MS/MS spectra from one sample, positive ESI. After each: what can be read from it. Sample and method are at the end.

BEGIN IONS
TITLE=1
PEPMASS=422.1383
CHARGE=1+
86.097 13 C5H12N+
104.054 8
116.073 3
128.108 6 C7H14NO+
132.081 6 C9H10N+
136.076 4
143.119 4
159.094 19
173.092 5 C7H13N2O3+
173.129 49 C8H17N2O2+
174.133 3
187.087 3
201.122 11
210.094 3
213.099 3
221.095 6 C8H17N2O3S+
224.070 9 C6H14N3O4S+ (C13H10O2 lost)
226.076 12
227.081 4
227.119 14 C14H15N2O+ (C5H9NO5S lost)
238.086 4
239.090 4
240.088 9
241.097 22 C14H13N2O2+ (C5H11NO4S lost)
242.104 7
244.106 6
245.093 7 C13H13N2O3+ (C6H11NO3S lost)
255.113 100 C15H15N2O2+ (C4H9NO4S lost)
256.117 21
257.130 4
268.086 4
273.124 9 C15H17N2O3+ (C4H7NO3S lost)
283.108 26 C16H15N2O3+ (C3H9NO3S lost)
301.118 44 C16H17N2O4+ (C3H7NO2S lost)
302.123 10
303.129 4
END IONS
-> Ion C19H24N3O6S+, likely [M+H]+ of C19H23N3O6S; structure open. Class: Carboxylic acids and derivatives. (p = 0.90). Eluted at 3.6 min.

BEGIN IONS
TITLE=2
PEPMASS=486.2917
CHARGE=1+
86.098 10 C5H12N+
120.081 3
127.086 2
139.087 3
157.097 17 C7H13N2O2+
157.134 12 C8H17N2O+
159.078 2
167.083 5 C8H11N2O2+
167.117 3
169.136 2
173.095 2
173.126 2
185.092 17 C8H13N2O3+
185.129 21 C9H17N2O2+
186.097 3
203.104 4
215.139 100 C10H19N2O3+
216.142 17
229.120 2
231.096 5
254.148 2
272.166 3
284.160 6 C13H22N3O4+
302.169 19
END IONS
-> Ion C22H40N5O7+, likely [M+H]+ of C22H39N5O7; structure open. Class: Polypeptides. (p = 0.99). Eluted at 3.7 min.
Candidates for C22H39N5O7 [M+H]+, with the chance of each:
CC(C)CC(N)C(=O)NC(C)C(=O)NC(CO)C(=O)N1CCCC1C(=O)NC(C(=O)O)C(C)C (in silico) 9%
CC(C)CC(NC(=O)C(C)N)C(=O)NC(CO)C(=O)N1CCCC1C(=O)NC(C(=O)O)C(C)C (in silico) 3%
other 88%

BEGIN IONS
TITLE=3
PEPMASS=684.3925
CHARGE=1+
136.077 4
157.097 11 C7H13N2O2+
157.133 5 C8H17N2O+
169.097 12 C8H13N2O2+
171.113 4 C8H15N2O2+
185.092 30 C8H13N2O3+
199.108 8 C9H15N2O3+
215.139 64 C10H19N2O3+
216.142 6
238.118 10 C11H16N3O3+
256.129 100 C11H18N3O4+
257.133 11
282.179 13 C9H24N5O5+
286.179 4
312.153 4
316.188 30 C14H26N3O5+
317.191 4
339.166 8
341.219 24
342.226 6 C14H28N7O3+
357.179 9
365.222 4
369.215 33 C17H29N4O5+
370.219 6
383.231 7
426.238 8
434.240 8
442.264 9 C15H36N7O8+
452.251 22
453.250 4
470.261 58 C21H36N5O7+
471.265 12
472.266 4
622.028 9
666.383 4
684.395 30 precursor
END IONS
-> Ion C31H54N7O10+, likely [M+H]+ of C31H53N7O10; structure open. Class: Polypeptides. (p = 0.98). Eluted at 3.9 min.

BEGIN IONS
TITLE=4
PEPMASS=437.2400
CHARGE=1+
86.098 26 C5H12N+
87.102 7
110.071 7 C5H8N3+
120.081 100 C8H10N+
136.077 8
152.070 9
166.087 12 C9H12NO2+
176.107 51 C11H14NO+
177.111 9
186.092 15 C12H12NO+
187.092 7
187.145 55 C9H19N2O2+
189.124 20 C8H17N2O3+
197.130 10
203.119 7 C12H15N2O+
215.139 7 C10H19N2O3+
221.128 44 C12H17N2O2+
222.132 8
227.117 18
229.135 32
230.133 7
231.113 24 C13H15N2O2+
249.126 15
255.112 15
269.124 10
270.127 7
271.145 30 C16H19N2O2+ (C5H14N2O4 lost)
272.118 10
287.138 25 C13H21NO6+•
289.154 66 C16H21N2O3+ (C5H12N2O3 lost)
290.159 17
299.143 8
315.135 9
317.147 7
343.169 14
344.171 8
END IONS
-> Ion C21H33N4O6+, likely [M+H]+ of C21H32N4O6; structure open. Class: Polypeptides. (p = 0.94). Eluted at 4.0 min.

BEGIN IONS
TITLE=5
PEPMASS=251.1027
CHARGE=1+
88.038 9
94.066 8 C6H8N+ (C6H7NO4 lost)
95.059 5
104.049 6
118.065 11 C8H8N+ (C4H7NO4 lost)
120.045 27 C7H6NO+ (C5H9NO3 lost)
132.046 16
136.076 9 C8H10NO+ (C4H5NO3 lost)
146.060 100 C9H8NO+ (C3H7NO3 lost)
147.064 7
150.054 8
151.057 4
174.054 20 C10H8NO2+ (C2H7NO2 lost)
192.064 7
END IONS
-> The ion is C12H15N2O4+. Possibly formed in the source. (p = 0.95). Eluted at 4.0 min.

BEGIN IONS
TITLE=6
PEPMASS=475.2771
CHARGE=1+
86.099 13
101.073 4
102.056 6 C4H8NO2+
129.065 3
132.102 11 C6H14NO2+
142.123 5 C8H16NO+
159.091 4
185.163 6
187.144 100 C9H19N2O2+
188.148 6
197.128 23 C10H17N2O2+
198.131 4
201.123 9 C9H17N2O3+
206.081 6
215.137 27
229.117 4
243.132 35
247.130 5 C10H19N2O5+
END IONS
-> The ion is C21H39N4O8+. (p = 0.97). Eluted at 4.0 min.

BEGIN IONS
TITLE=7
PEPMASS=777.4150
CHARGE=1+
120.082 4 C8H10N+
183.113 7 C9H15N2O2+
201.124 15 C9H17N2O3+
213.088 8
221.128 6
230.114 100 C9H16N3O4+
231.114 18
245.128 4
249.123 5 C13H17N2O3+
270.145 18 C12H20N3O4+
271.149 4
282.179 8
300.189 4
362.204 5 C14H28N5O6+
377.181 20 C17H29O9+
378.186 4
383.229 21
384.231 6
399.208 4 C26H27N2O2+
401.238 9 C17H37O10+
402.247 4 C16H32N7O5+
417.216 8 C22H25N8O+
418.214 4 C25H28N3O3+
431.231 5 C22H31N4O5+
435.221 4
449.241 6
478.230 4
512.293 9 C20H42N5O10+
513.289 4
520.312 8 C25H46NO10+
521.316 5 C18H45N6O11+
530.298 22
531.301 7
548.306 16
549.310 6
777.416 12 precursor
END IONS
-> Ion C36H57N8O11+, likely [M+H]+ of C36H56N8O11; structure open. Class: Carboxylic acids and derivatives. (p = 0.92). Eluted at 4.1 min.

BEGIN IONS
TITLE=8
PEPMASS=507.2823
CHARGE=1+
86.098 33 C5H12N+
116.071 2
120.081 100 C8H10N+
121.085 8
122.063 2
129.103 3
132.103 12
141.104 2
159.089 2
166.085 4
191.120 4
201.124 9 C9H17N2O3+
202.127 2
212.092 5 C10H14NO4+
217.099 6
233.164 51 C14H21N2O+
234.169 11
235.107 15 C12H15N2O3+
247.130 14 C10H19N2O5+
248.132 2
261.160 10 C15H21N2O2+
262.163 2
263.103 14 C13H15N2O4+
264.107 3
376.187 6 C19H26N3O5+ (C6H13NO2 lost)
384.156 8
385.160 2
394.194 3
395.199 3
404.179 2
END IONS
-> Ion C25H39N4O7+, likely [M+H]+ of C25H38N4O7; structure open. Class: Polypeptides. (p = 0.99). Eluted at 4.4 min.

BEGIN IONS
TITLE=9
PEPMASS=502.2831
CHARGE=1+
126.022 27 C2H8NO3S+
133.102 6 C10H13+
147.118 12 C11H15+
157.102 6 C12H13+
159.115 13
161.133 7 C12H17+
169.102 9 C13H13+
171.116 20 C13H15+
173.132 11 C13H17+
185.133 15 C14H17+
187.149 15 C14H19+
195.116 8
197.131 10
199.148 17 C15H19+
211.148 7 C16H19+
213.128 28 C15H17O+
213.163 19 C16H21+
215.142 14
225.164 6 C17H21+
227.140 9
229.161 11
248.094 5
279.212 17
281.227 44
282.231 8
299.236 24
305.224 19
306.231 7
323.237 100 C23H31O+ (C2H13NO6S lost)
324.240 31
341.248 14 C23H33O2+ (C2H11NO5S lost)
342.256 6
354.173 7
448.252 61 C25H38NO4S+ (3 H2O lost)
449.252 23
466.263 9 C25H40NO5S+ (2 H2O lost)
END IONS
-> Ion C25H44NO7S+, likely [M+H]+ of C25H43NO7S; structure open. Class: Steroids and steroid derivatives. (p = 0.97). Eluted at 4.7 min.
Candidates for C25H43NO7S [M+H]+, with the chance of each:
CC(CC(=O)NCCS(=O)(=O)O)C1CCC2C3C(O)C(O)C4CC(O)CCC4(C)C3CCC12C (in silico) 21%
CC12CCC(O)CC1CC(O)C1C2CC(O)C2(C)C(CCCC(=O)NCCS(=O)(=O)O)CCC12 5%
CC(CC(=O)NCCS(=O)(=O)O)C1CCC2C3C(O)CC4CC(O)CCC4(C)C3CC(O)C12C 3%
other 71%

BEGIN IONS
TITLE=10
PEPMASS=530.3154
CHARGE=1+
95.086 3
119.085 3
131.087 3
133.100 4
135.117 8 C10H15+
138.022 18 C3H8NO3S+
145.102 4 C11H13+
147.116 4 C11H15+
149.132 7
156.032 100 C3H10NO4S+
157.037 5
158.030 4
159.117 6 C12H15+
161.134 6
175.148 8 C13H19+
177.127 7 C12H17O+
189.128 4
189.165 6 C14H21+
201.164 17 C15H21+
211.150 4
215.179 9
238.076 10
241.194 5
271.204 3
318.137 5 C14H24NO5S+
321.258 16 C24H33+
332.153 5 C15H26NO5S+ (C12H22O2 lost)
339.269 27 C24H35O+ (C3H13NO6S lost)
340.272 5
346.170 3
384.188 4
413.306 3
476.277 4
494.293 48 C27H44NO5S+ (2 H2O lost)
495.297 20
496.293 6
END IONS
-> Ion C27H48NO7S+, likely [M+H]+ of C27H47NO7S; structure open. Class: Steroids and steroid derivatives. (p = 0.99). Eluted at 4.9 min.
Candidates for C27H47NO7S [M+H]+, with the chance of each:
CC(CCC(=O)NC(CO)CS(=O)(=O)O)C1CCC2C3CCC4CC(O)CCC4(C)C3CC(O)C12C 13%
CC(CCC(=O)NC(CO)CS(=O)(=O)O)C1CCC2C3C(O)CC4CC(O)CCC4(C)C3CCC12C (in silico) 10%
CC(CCC(=O)NCC(O)CS(=O)(=O)O)C1CCC2C3C(O)CC4CC(O)CCC4(C)C3CCC12C (in silico) 4%
other 73%

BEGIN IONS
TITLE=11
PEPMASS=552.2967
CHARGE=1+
160.006 8
173.096 3
178.015 100 C3H9NNaO4S+
179.018 5
180.010 5 C6H7NNaO2S+
196.020 3
255.205 6
397.313 3
415.318 3
416.322 4
457.335 3
473.321 7
475.304 4
498.267 11
499.275 6
516.275 50
517.280 18
518.272 5
534.202 5
534.287 21 C27H45NNaO6S+ (H2O lost)
535.294 6
550.186 5
552.295 9 precursor
END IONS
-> Ion C27H47NNaO7S+, likely [M+Na]+ of C27H47NO7S; structure open. Class: Steroids and steroid derivatives. (p = 0.98). Eluted at 4.9 min.
Candidates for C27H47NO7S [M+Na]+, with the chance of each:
CC(CCC(=O)NC(CO)CS(=O)(=O)O)C1CCC2C3CCC4CC(O)CCC4(C)C3CC(O)C12C 30%
CC(CCC(=O)NC(CO)CS(=O)(=O)O)C1CCC2C3C(O)CC4CC(O)CCC4(C)C3CCC12C (in silico) 11%
other 59%

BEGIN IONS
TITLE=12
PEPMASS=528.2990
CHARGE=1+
109.101 3
133.102 3
138.022 14 C3H8NO3S+
150.002 7 C7H4NOS+
156.033 100 C3H10NO4S+
157.036 5
158.026 3
201.164 2
211.147 2
213.161 2
223.146 3
319.242 4
337.254 6
355.260 7
356.268 2
361.289 2
395.293 3
397.311 7
413.304 3
415.321 7
431.314 5
449.325 2
464.284 3
486.269 2
489.259 4
490.273 2
492.278 7 C27H42NO5S+ (2 H2O lost)
493.277 2
510.288 15
511.296 5
518.201 7
519.205 5
END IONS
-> Ion C27H46NO7S+, likely [M+H]+ of C27H45NO7S; structure open. Class: Steroids and steroid derivatives. (p = 0.91). Eluted at 5.1 min.
Candidates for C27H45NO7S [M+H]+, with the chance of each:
CC(CCC(=O)NC(CO)CS(=O)(=O)O)C1CCC2C3C(=O)CC4CC(O)CCC4(C)C3CCC12C (in silico) 20%
other 80%

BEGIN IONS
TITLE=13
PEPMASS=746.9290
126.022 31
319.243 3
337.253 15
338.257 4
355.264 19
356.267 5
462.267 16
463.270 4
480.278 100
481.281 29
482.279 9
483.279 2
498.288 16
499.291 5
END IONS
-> No annotation. Eluted at 5.2 min.

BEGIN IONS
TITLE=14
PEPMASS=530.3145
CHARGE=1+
109.102 5 C8H13+
135.117 6 C10H15+
138.023 16 C3H8NO3S+
145.102 13 C11H13+
147.118 6 C11H15+
149.132 7 C11H17+
156.033 100 C3H10NO4S+
159.117 6 C12H15+
161.132 12 C12H17+
169.101 5 C13H13+
171.118 5 C13H15+
175.149 9 C13H19+
177.127 6 C12H17O+
201.163 23
211.148 5 C16H19+
213.164 5 C16H21+
215.179 15 C16H23+
225.163 7
238.074 13 C8H16NO5S+
251.180 13 C19H23+
253.194 8
297.220 5
321.258 11 C24H33+
339.268 21 C24H35O+ (C3H13NO6S lost)
340.272 9
361.289 5
379.301 13
397.310 28
398.313 5
415.320 15
416.325 5
433.330 5
494.294 68 C27H44NO5S+ (2 H2O lost)
495.297 20
496.295 9
518.202 7
END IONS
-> Ion C27H48NO7S+, likely [M+H]+ of C27H47NO7S; structure open. Class: Steroids and steroid derivatives. (p = 0.97). Eluted at 5.3 min.
Candidates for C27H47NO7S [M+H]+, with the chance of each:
CC(CCC(=O)NC(CO)CS(=O)(=O)O)C1CCC2C3C(O)CC4CC(O)CCC4(C)C3CCC12C (in silico) 10%
CC(CCC(=O)NC(CO)CS(=O)(=O)O)C1CCC2C3CCC4CC(O)CCC4(C)C3CC(O)C12C 8%
CC(CCC(=O)NCC(O)CS(=O)(=O)O)C1CCC2C3C(O)CC4CC(O)CCC4(C)C3CCC12C (in silico) 4%
other 78%

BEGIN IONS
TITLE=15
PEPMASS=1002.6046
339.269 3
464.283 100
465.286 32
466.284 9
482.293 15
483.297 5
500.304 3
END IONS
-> No annotation. Eluted at 5.4 min.

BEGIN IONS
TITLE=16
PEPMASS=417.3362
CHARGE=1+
91.055 8 C7H7+
105.071 9 C8H9+
107.086 21 C8H11+
109.101 22 C8H13+
119.086 14 C9H11+
121.101 8 C9H13+
123.118 11 C9H15+
133.102 17 C10H13+
135.118 10 C10H15+
143.085 8 C11H11+
145.101 40 C11H13+
147.116 17 C11H15+
149.131 12
157.101 8 C12H13+
159.118 26 C12H15+
161.132 17 C12H17+
171.117 12 C13H15+
173.133 19 C13H17+
185.131 9
187.147 10
199.148 22 C15H19+
200.151 10
201.164 15 C15H21+
213.163 25 C16H21+
215.178 14
227.180 8 C17H23+ (C10H22O3 lost)
231.176 8
241.196 10 C18H25+ (C9H20O3 lost)
253.196 13
255.211 21 C19H27+ (C8H18O3 lost)
271.207 8 C19H27O+ (C8H18O2 lost)
291.233 19 C19H31O2+ (C8H14O lost)
305.247 18 C20H33O2+ (C7H12O lost)
399.326 100 C27H43O2+ (H2O lost)
400.327 22
417.338 20 precursor
END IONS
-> The ion is C27H45O3+. Possibly formed in the source. (p = 1.00). Eluted at 5.5 min.

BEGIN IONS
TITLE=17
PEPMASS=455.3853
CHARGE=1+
112.078 5
116.071 52 C5H10NO2+
158.082 20 C7H12NO3+
263.236 5
378.302 23
379.303 10
396.312 45 C23H42NO4+ (C3H9N lost)
397.312 13
415.289 9
455.384 100 precursor
END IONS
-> The ion is C26H51N2O4+. Class: Carboxylic acids and derivatives. (p = 1.00). Eluted at 5.8 min.

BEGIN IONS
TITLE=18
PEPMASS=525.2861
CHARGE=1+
148.003 22
148.990 3
149.005 3
339.268 2
427.318 100 C26H44NaO3+ (H2O4S lost)
428.322 36
429.328 6
445.329 89 C26H46NaO4+ (SO3 lost)
446.330 19
447.343 3
463.337 4
486.263 14
487.271 13 C23H44NaO7S+ (C3H2 lost)
488.262 3
504.277 5
523.292 3
END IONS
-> Ion C26H46NaO7S+, likely [M+Na]+ of C26H46O7S; structure open. Class: Steroids and steroid derivatives. (p = 0.94). Eluted at 5.9 min.

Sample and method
Organism or sample type: Kyphosus vaigiensis
Instrument: maXis
Preparation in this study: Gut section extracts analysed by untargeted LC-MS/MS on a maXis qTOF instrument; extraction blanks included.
Setting: farmed
Treatment: mixed Sargassum and Gracilaria diet
Material: gut (foregut or midgut)
Data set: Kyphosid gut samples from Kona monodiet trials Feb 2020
